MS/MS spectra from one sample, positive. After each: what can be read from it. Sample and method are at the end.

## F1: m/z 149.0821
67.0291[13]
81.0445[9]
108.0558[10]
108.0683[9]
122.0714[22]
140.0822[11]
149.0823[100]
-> Ion formula C7H9N4+; adduct and structure open. Estimated probability 1.00. Retention 16.1 min.
Peak assignments: m/z 67.0291 C3H3N2+ loss of C4H6N2; m/z 81.0445 C4H5N2+ loss of C3H4N2; m/z 108.0558 C5H6N3+ loss of C2H3N; m/z 108.0683 C6H8N2+•; m/z 122.0714 C6H8N3+ loss of HCN; m/z 149.0823 precursor

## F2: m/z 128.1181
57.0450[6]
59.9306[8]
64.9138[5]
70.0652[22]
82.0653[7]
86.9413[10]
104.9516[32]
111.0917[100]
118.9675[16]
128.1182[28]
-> Ion formula C6H14N3+; adduct and structure open. Estimated probability 1.00. Retention 16.1 min.
Peak assignments: m/z 57.0450 C2H5N2+ loss of C4H9N; m/z 70.0652 C4H8N+ loss of C2H6N2; m/z 82.0653 C5H8N+ loss of CH6N2; m/z 111.0917 C6H11N2+ loss of NH3; m/z 128.1182 precursor

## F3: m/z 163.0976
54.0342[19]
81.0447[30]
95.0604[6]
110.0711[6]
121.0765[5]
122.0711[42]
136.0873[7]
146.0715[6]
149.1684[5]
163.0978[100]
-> Ion formula C8H11N4+; adduct and structure open. Estimated probability 1.00. Retention 16.1 min.
Peak assignments: m/z 54.0342 C3H4N+; m/z 81.0447 C4H5N2+ loss of C4H6N2; m/z 95.0604 C5H7N2+ loss of C3H4N2; m/z 110.0711 C5H8N3+ loss of C3H3N; m/z 121.0765 C7H9N2+ loss of CH2N2; m/z 122.0711 C6H8N3+ loss of C2H3N; m/z 136.0873 C7H10N3+ loss of HCN; m/z 146.0715 C8H8N3+ loss of NH3; m/z 163.0978 precursor

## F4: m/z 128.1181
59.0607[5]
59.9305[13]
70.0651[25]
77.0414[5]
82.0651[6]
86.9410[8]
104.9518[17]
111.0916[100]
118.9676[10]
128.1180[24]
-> Ion formula C6H14N3+; adduct and structure open. Estimated probability 1.00. Retention 16.0 min.
Peak assignments: m/z 59.0607 C2H7N2+ loss of C4H7N; m/z 70.0651 C4H8N+ loss of C2H6N2; m/z 82.0651 C5H8N+ loss of CH6N2; m/z 111.0916 C6H11N2+ loss of NH3; m/z 128.1180 precursor

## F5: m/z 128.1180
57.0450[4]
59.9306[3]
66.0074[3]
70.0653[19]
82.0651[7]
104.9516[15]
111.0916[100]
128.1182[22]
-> Ion formula C6H14N3+; adduct and structure open. Estimated probability 1.00. Retention 16.6 min.
Peak assignments: m/z 70.0653 C4H8N+ loss of C2H6N2; m/z 82.0651 C5H8N+ loss of CH6N2; m/z 111.0916 C6H11N2+ loss of NH3; m/z 128.1182 precursor

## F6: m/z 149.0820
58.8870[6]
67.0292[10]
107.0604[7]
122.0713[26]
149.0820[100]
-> Ion C7H9N4+, likely [M+H]+ of C7H8N4; structure open. Estimated probability 0.90. Retention 16.4 min.
Peak assignments: m/z 67.0292 C3H3N2+ loss of C4H6N2; m/z 107.0604 C6H7N2+ loss of CH2N2; m/z 122.0713 C6H8N3+ loss of HCN; m/z 149.0820 precursor

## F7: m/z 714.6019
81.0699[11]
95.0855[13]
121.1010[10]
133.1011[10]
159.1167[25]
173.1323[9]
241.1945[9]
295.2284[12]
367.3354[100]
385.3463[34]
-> Ion C45H80NO5+, likely [M+NH4]+ of C45H76O5; structure open. Estimated probability 0.82. Retention 16.2 min.
Peak assignments: m/z 81.0699 C6H9+; m/z 95.0855 C7H11+; m/z 121.1010 C9H13+; m/z 133.1011 C10H13+; m/z 159.1167 C12H15+; m/z 173.1323 C13H17+; m/z 241.1945 C18H25+; m/z 295.2284 C21H29N+•; m/z 367.3354 C27H43+; m/z 385.3463 C27H45O+

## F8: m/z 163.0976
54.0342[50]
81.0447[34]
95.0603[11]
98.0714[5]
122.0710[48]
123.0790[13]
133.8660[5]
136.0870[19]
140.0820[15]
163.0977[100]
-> Ion formula C8H11N4+; adduct and structure open. Estimated probability 1.00. Retention 16.2 min.
Peak assignments: m/z 54.0342 C3H4N+; m/z 81.0447 C4H5N2+ loss of C4H6N2; m/z 95.0603 C5H7N2+ loss of C3H4N2; m/z 98.0714 C4H8N3+ loss of C4H3N; m/z 122.0710 C6H8N3+ loss of C2H3N; m/z 123.0790 C6H9N3+•; m/z 136.0870 C7H10N3+ loss of HCN; m/z 163.0977 precursor

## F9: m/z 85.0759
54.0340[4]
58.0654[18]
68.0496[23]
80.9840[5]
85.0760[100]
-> Ion C4H9N2+, likely [M+H]+ of C4H8N2; structure open. Estimated probability 0.90. Retention 16.5 min.
Peak assignments: m/z 54.0340 C3H4N+ loss of CH5N; m/z 58.0654 C3H8N+ loss of HCN; m/z 68.0496 C4H6N+ loss of NH3; m/z 85.0760 precursor
Chance of each structure for C4H8N2 [M+H]+: 3,3-dimethylazirin-2-amine, CC1(C)N=C1N (0.08); 2-amino-2-methylpropanenitrile, CC(C)(N)C#N (0.05); 2-(azirin-1-yl)ethanamine, NCCN1C=C1 (in silico) (0.04); 2-methylprop-2-enimidamide, C=C(C)C(=N)N (0.03); something else (0.80)

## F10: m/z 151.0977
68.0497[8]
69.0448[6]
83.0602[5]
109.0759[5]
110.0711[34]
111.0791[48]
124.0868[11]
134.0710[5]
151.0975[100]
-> Ion formula C7H11N4+; adduct and structure open. Estimated probability 1.00. Retention 16.3 min.
Peak assignments: m/z 68.0497 C4H6N+ loss of C3H5N3; m/z 69.0448 C3H5N2+ loss of C4H6N2; m/z 83.0602 C4H7N2+ loss of C3H4N2; m/z 109.0759 C6H9N2+ loss of CH2N2; m/z 110.0711 C5H8N3+ loss of C2H3N; m/z 124.0868 C6H10N3+ loss of HCN; m/z 134.0710 C7H8N3+ loss of NH3; m/z 151.0975 precursor

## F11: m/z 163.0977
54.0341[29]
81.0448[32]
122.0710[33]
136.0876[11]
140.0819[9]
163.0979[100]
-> Ion formula C8H11N4+; adduct and structure open. Estimated probability 1.00. Retention 16.4 min.
Peak assignments: m/z 54.0341 C3H4N+; m/z 81.0448 C4H5N2+ loss of C4H6N2; m/z 122.0710 C6H8N3+ loss of C2H3N; m/z 136.0876 C7H10N3+ loss of HCN; m/z 163.0979 precursor

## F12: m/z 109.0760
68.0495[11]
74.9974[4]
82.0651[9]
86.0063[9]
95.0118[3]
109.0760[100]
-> Ion formula C6H9N2+; adduct and structure open. Estimated probability 1.00. Retention 16.3 min.
Peak assignments: m/z 68.0495 C4H6N+ loss of C2H3N; m/z 82.0651 C5H8N+ loss of HCN; m/z 109.0760 precursor

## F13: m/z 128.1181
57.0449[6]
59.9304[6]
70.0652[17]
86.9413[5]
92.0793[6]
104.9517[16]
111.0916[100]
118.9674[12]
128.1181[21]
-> Ion formula C6H14N3+; adduct and structure open. Estimated probability 1.00. Retention 16.4 min.
Peak assignments: m/z 57.0449 C2H5N2+ loss of C4H9N; m/z 70.0652 C4H8N+ loss of C2H6N2; m/z 111.0916 C6H11N2+ loss of NH3; m/z 128.1181 precursor

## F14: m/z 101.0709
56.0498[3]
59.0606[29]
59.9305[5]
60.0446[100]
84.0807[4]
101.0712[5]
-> Ion formula C4H9N2O+; adduct and structure open. Estimated probability 1.00. Retention 16.3 min.
Peak assignments: m/z 59.0606 C2H7N2+ loss of C2H2O; m/z 60.0446 C2H6NO+ loss of C2H3N; m/z 101.0712 precursor

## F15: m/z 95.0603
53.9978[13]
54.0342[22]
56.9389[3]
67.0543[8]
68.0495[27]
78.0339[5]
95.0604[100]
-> Ion formula C5H7N2+; adduct and structure open. Estimated probability 1.00. Retention 16.5 min.
Peak assignments: m/z 54.0342 C3H4N+ loss of C2H3N; m/z 68.0495 C4H6N+ loss of HCN; m/z 78.0339 C5H4N+ loss of NH3; m/z 95.0604 precursor

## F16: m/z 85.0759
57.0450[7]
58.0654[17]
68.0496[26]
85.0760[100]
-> Ion formula C4H9N2+; adduct and structure open. Estimated probability 1.00. Retention 16.2 min.
Peak assignments: m/z 57.0450 C2H5N2+ loss of C2H4; m/z 58.0654 C3H8N+ loss of HCN; m/z 68.0496 C4H6N+ loss of NH3; m/z 85.0760 precursor
Chance of each structure for C4H8N2 [M+H]+: 4-aminobutanenitrile, N#CCCCN (0.23); 3,4-dihydro-2H-pyrrol-5-amine, NC1=NCCC1 (0.04); something else (0.73)

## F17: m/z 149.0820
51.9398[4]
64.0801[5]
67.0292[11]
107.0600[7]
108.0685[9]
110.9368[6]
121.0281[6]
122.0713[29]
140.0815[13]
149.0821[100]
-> Ion C7H9N4+, likely [M+H]+ of C7H8N4; structure open. Estimated probability 0.95. Retention 16.7 min.
Peak assignments: m/z 67.0292 C3H3N2+ loss of C4H6N2; m/z 107.0600 C6H7N2+ loss of CH2N2; m/z 108.0685 C6H8N2+•; m/z 122.0713 C6H8N3+ loss of HCN; m/z 149.0821 precursor
Chance of each structure for C7H8N4 [M+H]+: 7,8-dihydropyrido[4,3-d]pyrimidin-2-amine, Nc1ncc2c(n1)CCN=C2 (0.12); something else (0.88)

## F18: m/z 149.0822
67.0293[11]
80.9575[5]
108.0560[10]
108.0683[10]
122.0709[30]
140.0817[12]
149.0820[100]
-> Ion formula C7H9N4+; adduct and structure open. Estimated probability 1.00. Retention 16.6 min.
Peak assignments: m/z 67.0293 C3H3N2+ loss of C4H6N2; m/z 108.0560 C5H6N3+ loss of C2H3N; m/z 108.0683 C6H8N2+•; m/z 122.0709 C6H8N3+ loss of HCN; m/z 149.0820 precursor

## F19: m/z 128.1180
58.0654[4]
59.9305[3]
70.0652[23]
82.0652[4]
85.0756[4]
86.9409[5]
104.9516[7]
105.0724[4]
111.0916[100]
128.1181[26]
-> Ion formula C6H14N3+; adduct and structure open. Estimated probability 1.00. Retention 15.9 min.
Peak assignments: m/z 70.0652 C4H8N+ loss of C2H6N2; m/z 82.0652 C5H8N+ loss of CH6N2; m/z 85.0756 C4H9N2+ loss of C2H5N; m/z 111.0916 C6H11N2+ loss of NH3; m/z 128.1181 precursor

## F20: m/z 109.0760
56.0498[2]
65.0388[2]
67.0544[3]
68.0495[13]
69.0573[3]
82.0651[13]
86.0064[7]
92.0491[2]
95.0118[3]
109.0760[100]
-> Ion formula C6H9N2+; adduct and structure open. Estimated probability 1.00. Retention 16.7 min.
Peak assignments: m/z 56.0498 C3H6N+ loss of C3H3N; m/z 65.0388 C5H5+ loss of CH4N2; m/z 67.0544 C5H7+ loss of CH2N2; m/z 68.0495 C4H6N+ loss of C2H3N; m/z 82.0651 C5H8N+ loss of HCN; m/z 92.0491 C6H6N+ loss of NH3; m/z 109.0760 precursor

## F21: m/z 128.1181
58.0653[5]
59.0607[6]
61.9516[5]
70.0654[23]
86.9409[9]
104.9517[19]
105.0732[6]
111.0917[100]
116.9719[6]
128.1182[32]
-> Ion formula C6H14N3+; adduct and structure open. Estimated probability 1.00. Retention 16.3 min.
Peak assignments: m/z 58.0653 C3H8N+ loss of C3H6N2; m/z 59.0607 C2H7N2+ loss of C4H7N; m/z 70.0654 C4H8N+ loss of C2H6N2; m/z 111.0917 C6H11N2+ loss of NH3; m/z 128.1182 precursor

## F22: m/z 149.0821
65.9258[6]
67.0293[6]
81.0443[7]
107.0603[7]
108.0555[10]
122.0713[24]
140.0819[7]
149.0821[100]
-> Ion formula C7H9N4+; adduct and structure open. Estimated probability 1.00. Retention 16.5 min.
Peak assignments: m/z 67.0293 C3H3N2+ loss of C4H6N2; m/z 81.0443 C4H5N2+ loss of C3H4N2; m/z 107.0603 C6H7N2+ loss of CH2N2; m/z 108.0555 C5H6N3+ loss of C2H3N; m/z 122.0713 C6H8N3+ loss of HCN; m/z 149.0821 precursor

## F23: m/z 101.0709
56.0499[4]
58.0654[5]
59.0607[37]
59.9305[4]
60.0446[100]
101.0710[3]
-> Ion formula C4H9N2O+; adduct and structure open. Estimated probability 1.00. Retention 16.2 min.
Peak assignments: m/z 56.0499 C3H6N+ loss of CH3NO; m/z 58.0654 C3H8N+ loss of HNCO; m/z 59.0607 C2H7N2+ loss of C2H2O; m/z 60.0446 C2H6NO+ loss of C2H3N; m/z 101.0710 precursor

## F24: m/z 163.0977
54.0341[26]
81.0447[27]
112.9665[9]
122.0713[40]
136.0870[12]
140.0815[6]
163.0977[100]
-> Ion formula C8H11N4+; adduct and structure open. Estimated probability 1.00. Retention 16.0 min.
Peak assignments: m/z 54.0341 C3H4N+; m/z 81.0447 C4H5N2+ loss of C4H6N2; m/z 122.0713 C6H8N3+ loss of C2H3N; m/z 136.0870 C7H10N3+ loss of HCN; m/z 163.0977 precursor

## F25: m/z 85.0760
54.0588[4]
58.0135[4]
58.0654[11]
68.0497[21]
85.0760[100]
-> Ion C4H9N2+, likely [M+H]+ of C4H8N2; structure open. Estimated probability 0.90. Retention 16.7 min.
Peak assignments: m/z 58.0654 C3H8N+ loss of HCN; m/z 68.0497 C4H6N+ loss of NH3; m/z 85.0760 precursor

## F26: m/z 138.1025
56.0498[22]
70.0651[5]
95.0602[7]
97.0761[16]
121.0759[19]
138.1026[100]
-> Ion formula C7H12N3+; adduct and structure open. Estimated probability 0.98. Retention 16.5 min.
Peak assignments: m/z 56.0498 C3H6N+ loss of C4H6N2; m/z 70.0651 C4H8N+ loss of C3H4N2; m/z 95.0602 C5H7N2+ loss of C2H5N; m/z 97.0761 C5H9N2+ loss of C2H3N; m/z 121.0759 C7H9N2+ loss of NH3; m/z 138.1026 precursor

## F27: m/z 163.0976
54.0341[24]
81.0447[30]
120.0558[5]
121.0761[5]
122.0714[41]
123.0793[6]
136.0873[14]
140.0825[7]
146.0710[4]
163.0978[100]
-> Ion formula C8H11N4+; adduct and structure open. Estimated probability 1.00. Retention 16.7 min.
Peak assignments: m/z 54.0341 C3H4N+; m/z 81.0447 C4H5N2+ loss of C4H6N2; m/z 120.0558 C6H6N3+ loss of C2H5N; m/z 121.0761 C7H9N2+ loss of CH2N2; m/z 122.0714 C6H8N3+ loss of C2H3N; m/z 123.0793 C6H9N3+•; m/z 136.0873 C7H10N3+ loss of HCN; m/z 146.0710 C8H8N3+ loss of NH3; m/z 163.0978 precursor

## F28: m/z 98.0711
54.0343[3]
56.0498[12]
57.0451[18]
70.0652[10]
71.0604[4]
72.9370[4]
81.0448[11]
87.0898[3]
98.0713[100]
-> Ion formula C4H8N3+; adduct and structure open. Estimated probability 1.00. Retention 16.6 min.
Peak assignments: m/z 54.0343 C3H4N+ loss of CH4N2; m/z 56.0498 C3H6N+ loss of CH2N2; m/z 57.0451 C2H5N2+ loss of C2H3N; m/z 71.0604 C3H7N2+ loss of HCN; m/z 81.0448 C4H5N2+ loss of NH3; m/z 98.0713 precursor

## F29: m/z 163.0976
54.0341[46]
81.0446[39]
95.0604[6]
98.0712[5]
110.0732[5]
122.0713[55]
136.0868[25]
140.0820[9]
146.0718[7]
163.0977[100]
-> Ion formula C8H11N4+; adduct and structure open. Estimated probability 1.00. Retention 16.3 min.
Peak assignments: m/z 54.0341 C3H4N+; m/z 81.0446 C4H5N2+ loss of C4H6N2; m/z 95.0604 C5H7N2+ loss of C3H4N2; m/z 98.0712 C4H8N3+ loss of C4H3N; m/z 122.0713 C6H8N3+ loss of C2H3N; m/z 136.0868 C7H10N3+ loss of HCN; m/z 146.0718 C8H8N3+ loss of NH3; m/z 163.0977 precursor

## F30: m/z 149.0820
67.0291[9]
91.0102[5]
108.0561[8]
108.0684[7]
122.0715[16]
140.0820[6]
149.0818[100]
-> Ion formula C7H9N4+; adduct and structure open. Estimated probability 1.00. Retention 15.9 min.
Peak assignments: m/z 67.0291 C3H3N2+ loss of C4H6N2; m/z 108.0561 C5H6N3+ loss of C2H3N; m/z 108.0684 C6H8N2+•; m/z 122.0715 C6H8N3+ loss of HCN; m/z 149.0818 precursor

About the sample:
Organism: Homo sapiens
Preparation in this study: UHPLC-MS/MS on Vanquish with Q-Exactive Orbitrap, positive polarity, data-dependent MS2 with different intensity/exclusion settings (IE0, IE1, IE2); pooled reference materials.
Sample metadata: method: LC-MS/MS positive, data-dependent MS2 setting IE1; treatment: smokers; material: urine
Dataset: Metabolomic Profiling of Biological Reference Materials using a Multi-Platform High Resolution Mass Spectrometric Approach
Keywords: Metabolomics, Biofluid
